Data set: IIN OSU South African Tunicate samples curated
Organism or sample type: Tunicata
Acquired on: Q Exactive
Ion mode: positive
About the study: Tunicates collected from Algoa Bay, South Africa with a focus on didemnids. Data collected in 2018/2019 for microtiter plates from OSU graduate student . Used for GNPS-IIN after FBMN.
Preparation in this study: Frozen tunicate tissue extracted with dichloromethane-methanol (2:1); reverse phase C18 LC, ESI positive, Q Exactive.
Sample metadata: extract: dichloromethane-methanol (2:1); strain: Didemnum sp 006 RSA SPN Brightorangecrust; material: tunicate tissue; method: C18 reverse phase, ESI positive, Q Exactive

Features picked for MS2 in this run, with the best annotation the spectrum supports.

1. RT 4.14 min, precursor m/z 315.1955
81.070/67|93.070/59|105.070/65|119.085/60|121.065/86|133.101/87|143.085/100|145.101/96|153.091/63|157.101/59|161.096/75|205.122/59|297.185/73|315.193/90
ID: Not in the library, but it fragments like 4-Androsten-11beta-ol-3,17-dione (CC12CC(O)C3C(CCC4=CC(=O)CCC43C)C1CCC2=O) offset by +12.0000 = +C. 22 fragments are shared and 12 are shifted. So [M+H]+ of C20H26O3. Treat the relationship as a lead only.
Peak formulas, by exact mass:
  81.070 C6H9+
  93.070 C7H9+
  105.070 C8H9+
  119.085 C9H11+
  121.065 C8H9O+
  133.101 C10H13+
  143.085 C11H11+
  145.101 C11H13+
  157.101 C12H13+
  161.096 C11H13O+
  315.193 C20H27O3+ precursor

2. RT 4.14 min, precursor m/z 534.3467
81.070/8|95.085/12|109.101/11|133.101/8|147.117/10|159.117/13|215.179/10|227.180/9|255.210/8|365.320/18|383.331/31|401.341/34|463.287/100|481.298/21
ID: Likely formula C27H48O7S ([M+NH4]+, ion C27H52NO7S+). Class: Steroids and steroid derivatives.
Structure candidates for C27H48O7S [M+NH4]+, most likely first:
  CC(CCCC(C)C1CCC2C3C(O)CC4CC(O)CCC4(C)C3CC(O)C12C)COS(=O)(=O)O (in silico) (0.13)
  other (0.87)
Peak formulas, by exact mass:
  81.070 C6H9+
  95.085 C7H11+
  109.101 C8H13+
  133.101 C10H13+
  147.117 C11H15+
  159.117 C12H15+
  215.179 C16H23+
  227.180 C17H23+
  255.210 C19H27+
  463.287 C27H43O4S+
  481.298 C27H45O5S+

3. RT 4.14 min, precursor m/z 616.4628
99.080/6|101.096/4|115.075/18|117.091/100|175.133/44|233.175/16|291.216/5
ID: [M+NH4]+ of C30H62O11: PPG (10), CC(O)COC(C)COC(C)COC(C)COC(C)COC(C)COC(C)COC(C)COC(C)COC(C)CO, or an isomer much like it.
Structure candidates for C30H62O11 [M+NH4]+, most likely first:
  PPG (10), CC(O)COC(C)COC(C)COC(C)COC(C)COC(C)COC(C)COC(C)COC(C)COC(C)CO (0.48)
  CC(O)COC(C)COC(C)COC(C)COC(C)COCC(C)OCC(C)OCC(C)OCC(C)OCC(C)O (0.10)
  other (0.42)
Peak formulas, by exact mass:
  99.080 C6H11O+
  101.096 C6H13O+
  115.075 C6H11O2+
  117.091 C6H13O2+
  175.133 C9H19O3+
  233.175 C12H25O4+
  291.216 C15H31O5+

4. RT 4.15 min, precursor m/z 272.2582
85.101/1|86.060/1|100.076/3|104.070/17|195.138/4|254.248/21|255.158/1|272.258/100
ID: Likely formula C16H33NO2 ([M+H]+, ion C16H34NO2+).
Structure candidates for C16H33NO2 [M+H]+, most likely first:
  2-(Dodecyldimethylammonio)acetate, CCCCCCCCCCCC[N+](C)(C)CC(=O)[O-] (0.45)
  4-dodecyl-4-oxidomorpholin-4-ium, CCCCCCCCCCCC[N+]1([O-])CCOCC1 (0.06)
  other (0.49)
Peak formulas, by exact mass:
  85.101 C6H13+
  86.060 C4H8NO+
  100.076 C5H10NO+
  104.070 C4H10NO2+
  254.248 C16H32NO+
  272.258 C16H34NO2+ precursor

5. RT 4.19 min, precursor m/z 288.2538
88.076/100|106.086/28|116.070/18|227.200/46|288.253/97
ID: [M+H]+ of C16H33NO3: Lauryl diethanolamide, CCCCCCCCCCCC(=O)N(CCO)CCO, or an isomer much like it. Class: Fatty Acyls.
Structure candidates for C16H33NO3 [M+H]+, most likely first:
  Lauryl diethanolamide, CCCCCCCCCCCC(=O)N(CCO)CCO (0.15)
  other (0.85)
Peak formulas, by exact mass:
  88.076 C4H10NO+
  106.086 C4H12NO2+
  116.070 C5H10NO2+
  227.200 C14H27O2+
  288.253 C16H34NO3+ precursor

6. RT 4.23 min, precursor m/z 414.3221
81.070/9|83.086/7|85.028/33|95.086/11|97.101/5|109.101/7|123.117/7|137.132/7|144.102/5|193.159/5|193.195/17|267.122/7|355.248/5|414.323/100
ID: Lipid: CAR 16:1;O (C23H43NO5, [M+H]+). Only the carbons, unsaturation and extra oxygens of the chain are known.
Peak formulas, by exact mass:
  81.070 C6H9+
  83.086 C6H11+
  85.028 C4H5O2+
  95.086 C7H11+
  97.101 C7H13+
  109.101 C8H13+
  123.117 C9H15+
  137.132 C10H17+
  144.102 C7H14NO2+
  193.159 C13H21O+
  193.195 C14H25+
  355.248 C20H35O5+
  414.323 C23H44NO5+ precursor

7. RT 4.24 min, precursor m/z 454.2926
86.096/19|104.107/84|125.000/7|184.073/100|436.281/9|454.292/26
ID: lysophosphatidylcholine; LPC 13:0; C21H44NO7P; [M+H]+.
Peak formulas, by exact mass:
  86.096 C5H12N+
  104.107 C5H14NO+
  125.000 C2H6O4P+
  184.073 C5H15NO4P+
  436.281 C21H43NO6P+
  454.292 C21H45NO7P+ precursor

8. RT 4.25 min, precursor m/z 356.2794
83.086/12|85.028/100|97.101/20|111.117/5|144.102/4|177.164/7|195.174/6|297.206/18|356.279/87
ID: Lipid: CAR 13:1 (C20H37NO4, [M+H]+).
Peak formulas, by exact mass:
  83.086 C6H11+
  85.028 C4H5O2+
  97.101 C7H13+
  111.117 C8H15+
  144.102 C7H14NO2+
  177.164 C13H21+
  195.174 C13H23O+
  297.206 C17H29O4+
  356.279 C20H38NO4+ precursor

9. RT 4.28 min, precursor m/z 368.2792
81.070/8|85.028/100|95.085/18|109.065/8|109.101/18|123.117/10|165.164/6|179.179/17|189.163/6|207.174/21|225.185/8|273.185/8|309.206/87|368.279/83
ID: acylcarnitine; CAR 14:2; C21H37NO4; [M+H]+. Double-bond position and branching are not determined.
Peak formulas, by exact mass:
  81.070 C6H9+
  85.028 C4H5O2+
  95.085 C7H11+
  109.065 C7H9O+
  109.101 C8H13+
  123.117 C9H15+
  165.164 C12H21+
  179.179 C13H23+
  189.163 C14H21+
  207.174 C14H23O+
  225.185 C14H25O2+
  273.185 C18H25O2+
  309.206 C18H29O4+
  368.279 C21H38NO4+ precursor

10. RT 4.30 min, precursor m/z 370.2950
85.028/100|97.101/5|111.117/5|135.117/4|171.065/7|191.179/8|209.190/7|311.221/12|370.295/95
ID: Level 3: CAR 14:1 | C21H39NO4 | [M+H]+. Double-bond position and branching are not determined.
Peak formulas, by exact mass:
  85.028 C4H5O2+
  97.101 C7H13+
  111.117 C8H15+
  135.117 C10H15+
  171.065 C8H11O4+
  191.179 C14H23+
  209.190 C14H25O+
  311.221 C18H31O4+
  370.295 C21H40NO4+ precursor

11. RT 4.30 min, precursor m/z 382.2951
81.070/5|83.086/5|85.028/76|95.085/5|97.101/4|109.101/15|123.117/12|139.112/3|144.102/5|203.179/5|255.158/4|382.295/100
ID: Fragments are those of a acylcarnitine. Mass fits CAR 15:2, C22H39NO4, as [M+H]+.
Peak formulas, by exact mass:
  81.070 C6H9+
  83.086 C6H11+
  85.028 C4H5O2+
  95.085 C7H11+
  97.101 C7H13+
  109.101 C8H13+
  123.117 C9H15+
  139.112 C9H15O+
  144.102 C7H14NO2+
  203.179 C15H23+
  255.158 C14H23O4+
  382.295 C22H40NO4+ precursor

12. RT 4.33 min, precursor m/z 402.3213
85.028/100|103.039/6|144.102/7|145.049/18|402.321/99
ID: Lipid: CAR 15:0;O (C22H43NO5, [M+H]+).
Peak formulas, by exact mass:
  85.028 C4H5O2+
  103.039 C4H7O3+
  144.102 C7H14NO2+
  145.049 C6H9O4+
  402.321 C22H44NO5+ precursor
